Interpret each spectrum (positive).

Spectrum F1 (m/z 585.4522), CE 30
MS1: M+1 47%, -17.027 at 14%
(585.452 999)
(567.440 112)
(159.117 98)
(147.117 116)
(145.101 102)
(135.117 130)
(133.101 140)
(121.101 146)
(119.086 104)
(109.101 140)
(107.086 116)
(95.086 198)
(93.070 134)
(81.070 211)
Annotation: Ion formula C37H61O5+; adduct and structure open. RT = 214 s.
Peak formulas, by exact mass: 81.070 C6H9+; 93.070 C7H9+; 95.086 C7H11+; 107.086 C8H11+; 109.101 C8H13+; 119.086 C9H11+; 121.101 C9H13+; 133.101 C10H13+; 135.117 C10H15+; 145.101 C11H13+; 147.117 C11H15+; 159.117 C12H15+; 567.440 C37H59O4+ (H2O lost); 585.452 C37H61O5+ precursor

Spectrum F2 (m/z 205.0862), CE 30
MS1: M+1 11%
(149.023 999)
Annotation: Ion formula C12H13O3+; adduct and structure open. RT = 211 s.
Peak formulas, by exact mass: 149.023 C8H5O3+ (C4H8 lost)

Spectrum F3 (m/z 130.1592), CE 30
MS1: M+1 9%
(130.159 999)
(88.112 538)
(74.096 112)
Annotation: Ion formula C8H20N+; adduct and structure open. Class: Organonitrogen compounds. RT = 218 s.
Peak formulas, by exact mass: 74.096 C4H12N+ (C4H8 lost); 88.112 C5H14N+ (C3H6 lost); 130.159 C8H20N+ precursor

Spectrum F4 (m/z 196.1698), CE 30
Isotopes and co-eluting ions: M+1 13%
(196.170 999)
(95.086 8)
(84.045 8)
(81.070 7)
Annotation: Ion formula C12H22NO+; adduct and structure open. RT = 218 s.
Peak formulas, by exact mass: 81.070 C6H9+; 84.045 C4H6NO+; 95.086 C7H11+; 196.170 C12H22NO+ precursor

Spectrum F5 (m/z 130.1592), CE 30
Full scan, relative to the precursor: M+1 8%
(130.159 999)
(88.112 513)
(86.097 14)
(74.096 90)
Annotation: Ion formula C8H20N+; adduct and structure open. Class: Organonitrogen compounds. RT = 211 s.
Peak formulas, by exact mass: 74.096 C4H12N+ (C4H8 lost); 88.112 C5H14N+ (C3H6 lost); 130.159 C8H20N+ precursor

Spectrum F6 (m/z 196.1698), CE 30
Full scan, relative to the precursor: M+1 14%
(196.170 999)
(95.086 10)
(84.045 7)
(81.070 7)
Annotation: Ion formula C12H22NO+; adduct and structure open. RT = 214 s.
Peak formulas, by exact mass: 81.070 C6H9+; 84.045 C4H6NO+; 95.086 C7H11+; 196.170 C12H22NO+ precursor

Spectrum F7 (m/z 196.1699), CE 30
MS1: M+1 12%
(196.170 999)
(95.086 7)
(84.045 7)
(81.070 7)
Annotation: Ion formula C12H22NO+; adduct and structure open. RT = 211 s.
Peak formulas, by exact mass: 81.070 C6H9+; 84.045 C4H6NO+; 95.086 C7H11+; 196.170 C12H22NO+ precursor

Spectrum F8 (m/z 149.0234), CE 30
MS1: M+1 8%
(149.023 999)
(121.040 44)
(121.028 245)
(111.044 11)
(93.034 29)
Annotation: Ion formula C8H5O3+; adduct and structure open. RT = 214 s.
Peak formulas, by exact mass: 93.034 C6H5O+ (C2O2 lost); 121.028 C7H5O2+ (CO lost); 149.023 C8H5O3+ precursor

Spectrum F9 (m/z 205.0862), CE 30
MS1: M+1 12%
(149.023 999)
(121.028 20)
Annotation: Ion formula C12H13O3+; adduct and structure open. May be an in-source fragment. RT = 219 s.
Peak formulas, by exact mass: 149.023 C8H5O3+ (C4H8 lost)

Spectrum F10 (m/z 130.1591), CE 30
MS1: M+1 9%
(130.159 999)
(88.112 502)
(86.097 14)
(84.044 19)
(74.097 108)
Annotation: Ion formula C8H20N+; adduct and structure open. Class: Organonitrogen compounds. RT = 216 s.
Peak formulas, by exact mass: 74.097 C4H12N+ (C4H8 lost); 88.112 C5H14N+ (C3H6 lost); 130.159 C8H20N+ precursor

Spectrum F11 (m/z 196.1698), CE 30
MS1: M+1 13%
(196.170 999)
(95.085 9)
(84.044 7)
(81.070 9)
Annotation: Ion formula C12H22NO+; adduct and structure open. RT = 216 s.
Peak formulas, by exact mass: 81.070 C6H9+; 84.044 C4H6NO+; 95.085 C7H11+; 196.170 C12H22NO+ precursor

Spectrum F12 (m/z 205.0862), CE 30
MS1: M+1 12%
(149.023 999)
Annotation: Ion formula C12H13O3+; adduct and structure open. May be an in-source fragment. RT = 214 s.
Peak formulas, by exact mass: 149.023 C8H5O3+ (C4H8 lost)

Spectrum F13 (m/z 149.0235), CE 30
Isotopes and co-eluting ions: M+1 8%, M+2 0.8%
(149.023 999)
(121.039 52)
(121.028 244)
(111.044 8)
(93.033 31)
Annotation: Ion formula C8H5O3+; adduct and structure open. RT = 217 s.
Peak formulas, by exact mass: 93.033 C6H5O+ (C2O2 lost); 121.028 C7H5O2+ (CO lost); 149.023 C8H5O3+ precursor

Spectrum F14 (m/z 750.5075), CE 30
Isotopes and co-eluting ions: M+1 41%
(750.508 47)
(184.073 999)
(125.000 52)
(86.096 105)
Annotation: C42H73NO8P+; most likely C42H72NO8P as [M+H]+. No structure assigned. Class: Glycerophospholipids. RT = 212 s.
Peak formulas, by exact mass: 86.096 C5H12N+; 125.000 C2H6O4P+; 184.073 C5H15NO4P+; 750.508 C42H73NO8P+ precursor

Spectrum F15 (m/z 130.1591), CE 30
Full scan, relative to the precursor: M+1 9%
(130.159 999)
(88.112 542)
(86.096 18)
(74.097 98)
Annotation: Ion formula C8H20N+; adduct and structure open. Class: Organonitrogen compounds. RT = 213 s.
Peak formulas, by exact mass: 74.097 C4H12N+ (C4H8 lost); 88.112 C5H14N+ (C3H6 lost); 130.159 C8H20N+ precursor

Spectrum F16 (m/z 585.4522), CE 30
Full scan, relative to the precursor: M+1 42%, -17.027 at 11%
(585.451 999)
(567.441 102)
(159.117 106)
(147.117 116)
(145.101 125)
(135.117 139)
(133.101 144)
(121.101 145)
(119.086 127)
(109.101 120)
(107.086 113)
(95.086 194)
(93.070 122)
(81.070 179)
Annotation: Ion formula C37H61O5+; adduct and structure open. RT = 216 s.
Peak formulas, by exact mass: 81.070 C6H9+; 93.070 C7H9+; 95.086 C7H11+; 107.086 C8H11+; 109.101 C8H13+; 119.086 C9H11+; 121.101 C9H13+; 133.101 C10H13+; 135.117 C10H15+; 145.101 C11H13+; 147.117 C11H15+; 159.117 C12H15+; 567.441 C37H59O4+ (H2O lost); 585.451 C37H61O5+ precursor

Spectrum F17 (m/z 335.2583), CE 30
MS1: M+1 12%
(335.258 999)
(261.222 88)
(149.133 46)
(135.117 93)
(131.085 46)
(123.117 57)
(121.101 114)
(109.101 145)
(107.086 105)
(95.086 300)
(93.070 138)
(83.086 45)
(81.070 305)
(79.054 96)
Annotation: Ion formula C21H35O3+; adduct and structure open. RT = 215 s.
Peak formulas, by exact mass: 79.054 C6H7+; 81.070 C6H9+; 83.086 C6H11+; 93.070 C7H9+; 95.086 C7H11+; 107.086 C8H11+; 109.101 C8H13+; 121.101 C9H13+; 123.117 C9H15+; 131.085 C10H11+; 135.117 C10H15+; 149.133 C11H17+; 261.222 C18H29O+ (C3H6O2 lost); 335.258 C21H35O3+ precursor

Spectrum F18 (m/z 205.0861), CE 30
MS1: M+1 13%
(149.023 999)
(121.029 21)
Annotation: Ion formula C12H13O3+; adduct and structure open. May be an in-source fragment. RT = 216 s.
Peak formulas, by exact mass: 149.023 C8H5O3+ (C4H8 lost)

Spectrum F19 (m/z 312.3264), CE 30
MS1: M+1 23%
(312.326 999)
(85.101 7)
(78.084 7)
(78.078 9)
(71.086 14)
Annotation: Ion formula C20H42NO+; adduct and structure open. RT = 212 s.
Peak formulas, by exact mass: 71.086 C5H11+; 85.101 C6H13+; 312.326 C20H42NO+ precursor

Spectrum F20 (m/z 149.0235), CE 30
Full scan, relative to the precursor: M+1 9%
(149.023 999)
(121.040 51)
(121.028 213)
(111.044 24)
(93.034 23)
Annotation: Ion formula C8H5O3+; adduct and structure open. RT = 212 s.
Peak formulas, by exact mass: 93.034 C6H5O+ (C2O2 lost); 121.028 C7H5O2+ (CO lost); 149.023 C8H5O3+ precursor

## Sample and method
Organism: Arabidopsis thaliana
Instrument: Thermo Q Exactive HF hybrid Orbitrap
Material: plant tissue
Method: lipidomics, CSH C18, positive mode
Data set: Arabidopsis Nit1 knockout metabolomics
Accession: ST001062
